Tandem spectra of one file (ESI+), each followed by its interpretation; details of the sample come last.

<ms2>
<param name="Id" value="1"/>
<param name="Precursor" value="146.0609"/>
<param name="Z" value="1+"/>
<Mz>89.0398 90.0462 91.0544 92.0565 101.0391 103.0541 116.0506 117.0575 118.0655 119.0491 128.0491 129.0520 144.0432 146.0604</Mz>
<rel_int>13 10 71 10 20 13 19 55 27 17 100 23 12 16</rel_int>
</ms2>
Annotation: Ion formula C9H8NO+; adduct and structure open. Class: Isoquinolines and derivatives. Elutes at 0.7 min.
Peak assignments: 146.0604 C9H8NO+ precursor | 128.0491 C9H6N+ (H2O lost) | 119.0491 C8H7O+ (HCN lost) | 118.0655 C8H8N+ (CO lost) | 116.0506 C8H6N+ (CH2O lost) | 103.0541 C8H7+ (HNCO lost) | 101.0391 C8H5+ (CH3NO lost) | 91.0544 C7H7+ (C2HNO lost) | 89.0398 C7H5+ (C2H3NO lost)

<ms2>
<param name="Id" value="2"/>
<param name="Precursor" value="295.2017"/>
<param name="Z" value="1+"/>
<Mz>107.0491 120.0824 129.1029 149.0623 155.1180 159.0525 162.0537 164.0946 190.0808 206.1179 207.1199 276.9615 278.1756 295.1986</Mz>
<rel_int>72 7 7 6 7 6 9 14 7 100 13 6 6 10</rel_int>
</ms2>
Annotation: C16H27N2O3+; most likely C16H26N2O3 as [M+H]+. No structure assigned. Elutes at 0.9 min.
Peak assignments: 295.1986 C16H27N2O3+ precursor | 278.1756 C16H24NO3+ (NH3 lost) | 206.1179 C12H16NO2+ (C4H11NO lost) | 162.0537 C9H8NO2+ (C7H19NO lost) | 155.1180 C8H15N2O+ (C8H12O2 lost) | 129.1029 C6H13N2O+ (C10H14O2 lost) | 107.0491 C7H7O+ (C9H20N2O2 lost)

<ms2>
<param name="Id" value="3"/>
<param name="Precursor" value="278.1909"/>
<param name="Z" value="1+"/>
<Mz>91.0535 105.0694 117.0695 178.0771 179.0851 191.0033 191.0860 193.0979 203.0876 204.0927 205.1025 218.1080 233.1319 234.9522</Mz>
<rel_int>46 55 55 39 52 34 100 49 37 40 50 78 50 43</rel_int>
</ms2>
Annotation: Ion formula C20H24N+; adduct and structure open. Elutes at 1.4 min.
Peak assignments: 233.1319 C18H17+ (C2H7N lost) | 205.1025 C16H13+ (C4H11N lost) | 191.0860 C15H11+ (C5H13N lost) | 179.0851 C14H11+ (C6H13N lost) | 117.0695 C9H9+ (C11H15N lost) | 105.0694 C8H9+ (C12H15N lost) | 91.0535 C7H7+ (C13H17N lost)

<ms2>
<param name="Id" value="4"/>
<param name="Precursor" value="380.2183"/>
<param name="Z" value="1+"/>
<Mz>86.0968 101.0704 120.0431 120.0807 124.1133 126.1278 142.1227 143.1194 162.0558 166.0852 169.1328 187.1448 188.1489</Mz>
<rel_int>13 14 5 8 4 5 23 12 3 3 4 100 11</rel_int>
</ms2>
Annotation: C19H30N3O5+; most likely C19H29N3O5 as [M+H]+. No structure assigned. Elutes at 3.2 min.
Peak assignments: 187.1448 C9H19N2O2+ (C10H11NO3 lost) | 169.1328 C9H17N2O+ | 142.1227 C8H16NO+ | 126.1278 C8H16N+ | 124.1133 C8H14N+ | 120.0807 C8H10N+ | 120.0431 C7H6NO+ | 101.0704 C4H9N2O+ | 86.0968 C5H12N+
Candidates for C19H29N3O5 [M+H]+, with the chance of each: Thr-Ile-Phe, CCC(C)C(NC(=O)C(N)C(C)O)C(=O)NC(Cc1ccccc1)C(=O)O 44% | Thr-Leu-Phe, CC(C)CC(NC(=O)C(N)C(C)O)C(=O)NC(Cc1ccccc1)C(=O)O 7% | other 49%

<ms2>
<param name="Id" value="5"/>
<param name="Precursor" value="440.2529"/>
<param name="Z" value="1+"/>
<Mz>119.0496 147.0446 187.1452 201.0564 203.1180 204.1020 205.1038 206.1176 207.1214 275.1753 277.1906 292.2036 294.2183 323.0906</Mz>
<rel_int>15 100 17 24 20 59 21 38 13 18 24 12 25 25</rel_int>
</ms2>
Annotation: C25H34N3O4+; most likely C25H33N3O4 as [M+H]+. No structure assigned. Elutes at 3.3 min.
Peak assignments: 294.2183 C16H28N3O2+ (C9H6O2 lost) | 277.1906 C16H25N2O2+ (C9H9NO2 lost) | 275.1753 C16H23N2O2+ (C9H11NO2 lost) | 206.1176 C12H16NO2+ | 204.1020 C12H14NO2+ | 203.1180 C12H15N2O+ | 187.1452 C9H19N2O2+ | 147.0446 C9H7O2+ | 119.0496 C8H7O+
Candidates for C25H33N3O4 [M+H]+, with the chance of each: O=C(C=Cc1ccc(O)cc1)NCCCNCCCCNC(=O)CCc1ccc(O)cc1 (in silico) 9% | NCCCCN(CCCNC(=O)C=Cc1ccc(O)cc1)C(=O)CCc1ccc(O)cc1 (in silico) 3% | other 88%

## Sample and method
Source: Mus musculus
Acquired on: maXis
Material: feces
Treatment stage: Pre-treatment
Treatment: pHMO in drinking water
Time: d1 before treatment
Method: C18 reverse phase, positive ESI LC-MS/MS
